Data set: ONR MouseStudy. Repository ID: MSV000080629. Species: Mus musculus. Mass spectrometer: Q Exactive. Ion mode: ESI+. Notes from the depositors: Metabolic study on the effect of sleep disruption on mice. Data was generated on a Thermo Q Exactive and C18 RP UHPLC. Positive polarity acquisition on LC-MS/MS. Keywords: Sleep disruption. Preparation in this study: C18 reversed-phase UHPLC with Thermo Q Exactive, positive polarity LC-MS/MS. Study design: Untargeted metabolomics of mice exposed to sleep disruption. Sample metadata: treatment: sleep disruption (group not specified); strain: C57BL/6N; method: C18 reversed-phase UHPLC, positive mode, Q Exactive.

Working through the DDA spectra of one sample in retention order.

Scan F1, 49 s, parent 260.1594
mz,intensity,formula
57.0704,44,C4H9+
70.0654,999,C4H8N+
72.0811,65,C4H10N+
84.0445,82,C4H6NO+
84.0809,128,C5H10N+
86.0601,46,C4H8NO+
86.0965,532,C5H12N+
101.0710,363,C4H9N2O+
102.0551,49,C4H8NO2+
116.0707,74,C5H10NO2+
129.0658,181,C5H9N2O2+
129.1021,49,C6H13N2O+
132.1019,374,C6H14NO2+
197.1285,128,C10H17N2O2+ (CH5NO2 lost)
214.1431,48,
233.0916,59,
242.1522,46,
243.1339,79,C11H19N2O4+ (NH3 lost)
What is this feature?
C11H22N3O4+; most likely C11H21N3O4 as [M+H]+. No structure assigned. Class: Carboxylic acids and derivatives.

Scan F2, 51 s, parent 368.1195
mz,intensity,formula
70.0655,54,C4H8N+
84.0810,78,C5H10N+
99.0442,42,C5H7O2+
110.0713,61,C5H8N3+
116.0708,34,
117.0546,55,C5H9O3+
120.0808,42,C8H10N+
136.0618,110,C5H6N5+
140.0684,36,
162.0777,134,C7H8N5+
188.0566,55,C8H6N5O+
192.0518,56,C7H6N5O2+
206.0668,63,C8H8N5O2+
207.1126,56,C11H15N2O2+
234.0619,84,
252.0727,999,C9H10N5O4+
253.0753,120,
368.1247,44,
Best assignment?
C14H18N5O7+; most likely C14H17N5O7 as [M+H]+. No structure assigned. Class: Purine nucleosides.
Structure candidates for C14H17N5O7 [M+H]+, most likely first: 0.21 O=C(O)CC(Nc1ncnc2c1ncn2C1CC(O)C(CO)O1)C(=O)O (in silico); 0.79 none of these

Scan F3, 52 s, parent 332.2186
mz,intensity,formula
70.0655,96,C4H8N+
72.0811,411,C4H10N+
84.0446,59,C4H6NO+
84.0809,147,C5H10N+
86.0965,999,C5H12N+
87.0999,48,
114.0663,295,C4H8N3O+
116.0706,88,
123.0441,273,C7H7O2+
137.0597,60,C8H9O2+
149.0600,63,C9H9O2+
185.1648,533,C10H21N2O+
186.1688,69,
200.0919,50,C9H14NO4+
201.1236,49,C9H17N2O3+
213.1595,213,C11H21N2O2+
219.1342,56,C9H19N2O4+
297.1121,107,
Best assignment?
C15H30N3O5+; most likely C15H29N3O5 as [M+H]+. No structure assigned.
Structure candidates for C15H29N3O5 [M+H]+, most likely first: 0.08 Leu-Val-Thr, CC(C)CC(N)C(=O)NC(C(=O)NC(C(=O)O)C(C)O)C(C)C; 0.03 Ile-Val-Thr, CCC(C)C(N)C(=O)NC(C(=O)NC(C(=O)O)C(C)O)C(C)C; 0.89 none of these

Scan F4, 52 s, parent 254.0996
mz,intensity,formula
60.0449,98,C2H6NO+
69.0703,74,C5H9+
70.0655,117,C4H8N+
84.0809,230,C5H10N+
94.0654,55,C6H8N+
112.0394,83,C5H6NO2+
120.0809,150,C8H10N+
140.0342,999,C6H6NO3+
141.0378,64,
148.1121,658,
158.0965,101,
166.0862,138,C9H12NO2+ (CH5NaO3 lost)
175.1231,680,
176.1071,61,
195.1122,80,
219.1129,61,
237.1240,100,
254.1021,291,C10H17NNaO5+ precursor
What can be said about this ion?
C10H17NNaO5+; most likely C10H17NO5 as [M+Na]+. No structure assigned. Class: Carboxylic acids and derivatives. This ion alone may not settle the call.

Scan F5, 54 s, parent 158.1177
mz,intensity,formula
55.9349,110,
70.0655,242,C4H8N+ (C4H8O2 lost)
71.0495,207,C4H7O+ (C4H9NO lost)
72.0811,114,C4H10N+ (C4H6O2 lost)
86.0601,512,C4H8NO+ (C4H8O lost)
87.0679,405,
88.0758,118,C4H10NO+ (C4H6O lost)
97.0076,75,
98.0964,928,C6H12N+ (C2H4O2 lost)
99.0997,68,
106.9919,96,
112.0756,191,C6H10NO+ (C2H6O lost)
125.0025,216,
128.9507,128,
135.9454,65,
140.1069,405,C8H14NO+ (H2O lost)
146.9613,88,
158.1176,999,C8H16NO2+ precursor
Which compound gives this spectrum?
C8H16NO2+; most likely C8H15NO2 as [M+H]+. No structure assigned.

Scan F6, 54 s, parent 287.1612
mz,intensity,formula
70.0655,230,C4H8N+
72.0811,150,C4H10N+
84.0809,999,C5H10N+
85.0844,44,
86.0964,160,C5H12N+
112.0757,60,C6H10NO+
116.0706,214,C5H10NO2+
129.1020,135,C6H13N2O+
130.0863,638,C6H12NO2+
143.1181,49,C7H15N2O+
147.1128,460,C6H15N2O2+
165.0545,44,
205.1335,64,C12H17N2O+ (CH6O4 lost)
223.1442,111,C12H19N2O2+ (CH2O2 + H2O lost)
251.1387,96,C13H19N2O3+ (2 H2O lost)
269.1497,78,C13H21N2O4+ (H2O lost)
271.0807,55,
287.1633,69,C13H23N2O5+ precursor
Which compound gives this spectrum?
C13H23N2O5+; most likely C13H22N2O5 as [M+H]+. No structure assigned. Class: Carboxylic acids and derivatives.

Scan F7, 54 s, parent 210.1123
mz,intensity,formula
70.0655,78,C4H8N+
72.0811,87,C4H10N+
84.0809,258,C5H10N+
86.0966,73,C5H12N+
87.0441,269,C4H7O2+
107.0490,66,C7H7O+
110.0601,133,C6H8NO+
124.0758,618,C7H10NO+ (C4H6O2 lost)
137.0598,73,C8H9O2+ (C3H7NO lost)
148.1121,76,C10H14N+ (CH2O3 lost)
149.0597,146,C9H9O2+ (C2H7NO lost)
156.1153,203,
165.0541,74,C9H9O3+ (C2H7N lost)
166.0863,478,C9H12NO2+ (C2H4O lost)
167.0704,135,C9H11O3+ (C2H5N lost)
182.0814,83,C9H12NO3+ (C2H4 lost)
192.1007,102,
210.1124,999,C11H16NO3+ precursor
Best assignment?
C11H16NO3+; most likely C11H15NO3 as [M+H]+. No structure assigned.

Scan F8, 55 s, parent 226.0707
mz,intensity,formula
70.0655,629,C4H8N+
84.0809,207,
87.0440,127,C4H7O2+
94.0652,109,C6H8N+
116.0706,328,
120.0810,146,C8H10N+
121.0644,101,C8H9O+
126.0550,108,C6H8NO2+
136.0757,251,C8H10NO+ (C2H2O4 lost)
137.0709,126,
140.0703,222,C7H10NO2+ (C3H2O3 lost)
152.0706,360,C8H10NO2+ (C2H2O3 lost)
180.0654,999,C9H10NO3+ (CH2O2 lost)
181.0704,132,
182.0811,429,C9H12NO3+ (CO2 lost)
208.0603,193,C10H10NO4+ (H2O lost)
209.0949,108,
226.0714,916,C10H12NO5+ precursor
Annotation?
C10H12NO5+; most likely C10H11NO5 as [M+H]+. No structure assigned.

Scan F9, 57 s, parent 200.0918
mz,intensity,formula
70.0655,362,C4H8N+
74.0968,524,
84.0810,386,C5H10N+
86.0966,271,C5H12N+
114.0663,821,
128.9509,887,
135.9453,245,
136.0758,400,C8H10NO+ (CH2O2 + H2O lost)
137.0597,800,C8H9O2+ (CH5NO2 lost)
146.9612,501,
154.0860,418,C8H12NO2+ (CH2O2 lost)
158.9611,355,
164.0704,270,C9H10NO2+ (2 H2O lost)
165.0546,999,C9H9O3+ (H2O + NH3 lost)
176.9828,343,
182.0451,400,
182.0808,805,C9H12NO3+ (H2O lost)
183.0650,340,C9H11O4+ (NH3 lost)
What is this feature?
Ion formula C9H14NO4+; adduct and structure open.

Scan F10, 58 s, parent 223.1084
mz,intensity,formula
58.0656,143,C3H8N+
72.0811,74,C4H10N+
84.0810,52,C5H10N+
91.0542,126,C7H7+ benzyl/tropylium
93.0699,80,C7H9+ (*Cc1ccccc1)
108.0444,64,C6H6NO+
119.0492,120,C8H7O+
120.0808,999,C8H10N+ phenylalanine immonium
121.0648,74,C8H9O+
121.0841,106,
132.1019,47,
134.0600,43,C8H8NO+ (C3H7NO2 lost)
165.0547,158,C9H9O3+ (C2H6N2 lost)
166.0864,569,C9H12NO2+ (*NC(Cc1ccccc1)C(=O)O)
167.0900,78,
177.1024,221,C10H13N2O+ (CH2O2 lost)
178.1227,88,
223.1102,47,C11H15N2O3+ precursor
Identity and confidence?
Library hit: Glycyl-L-phenylalanine; C11H14N2O3; [M+H]+; NCC(=O)NC(Cc1ccccc1)C(=O)O. Class: Organic acids and derivatives / Carboxylic acids and derivatives.

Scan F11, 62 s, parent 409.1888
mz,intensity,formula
70.0654,53,C4H8N+
84.0809,51,C5H10N+
86.0965,147,C5H12N+
110.0711,15,
116.0706,56,C5H10NO2+
120.0807,36,
136.0758,139,C8H10NO+
140.0680,64,
144.0810,26,
146.0601,179,C9H8NO+
159.0920,27,
188.0706,999,C11H10NO2+
189.0736,120,
205.0973,310,C11H13N2O2+
206.1008,39,
229.1185,36,
249.1599,51,C14H21N2O2+
251.1369,28,
Identity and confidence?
Ion formula C22H25N4O4+; adduct and structure open. Class: Indoles and derivatives.
Structure candidates for C11H12N2O2 [2M+H]+, most likely first: 0.30 Tryptophan, NC(Cc1c[nH]c2ccccc12)C(=O)O; 0.70 none of these

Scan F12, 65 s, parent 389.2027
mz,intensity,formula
70.0655,241,C4H8N+
72.0811,253,C4H10N+
83.0606,293,C4H7N2+
84.0445,606,C4H6NO+
84.0810,371,C5H10N+
86.0965,947,C5H12N+
102.0551,245,C4H8NO2+
116.0706,171,C5H10NO2+
129.0658,200,C5H9N2O2+
130.0863,163,C6H12NO2+
132.1019,999,C6H14NO2+
195.0762,315,C9H11N2O3+
212.1031,529,C9H14N3O3+
240.0985,255,C10H14N3O4+
241.0811,235,C10H13N2O5+
243.1341,171,C11H19N2O4+
258.1088,192,C10H16N3O5+
371.1926,467,C16H27N4O6+ (H2O lost)
What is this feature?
C16H29N4O7+; most likely C16H28N4O7 as [M+H]+. No structure assigned. Class: Carboxylic acids and derivatives.
Structure candidates for C16H28N4O7 [M+H]+, most likely first: 0.34 Gln-Glu-Leu, CC(C)CC(NC(=O)C(CCC(=O)O)NC(=O)C(N)CCC(N)=O)C(=O)O; 0.09 Gln-Glu-Ile, CCC(C)C(NC(=O)C(CCC(=O)O)NC(=O)C(N)CCC(N)=O)C(=O)O; 0.08 Glu-Gln-Leu, CC(C)CC(NC(=O)C(CCC(N)=O)NC(=O)C(N)CCC(=O)O)C(=O)O; 0.49 none of these
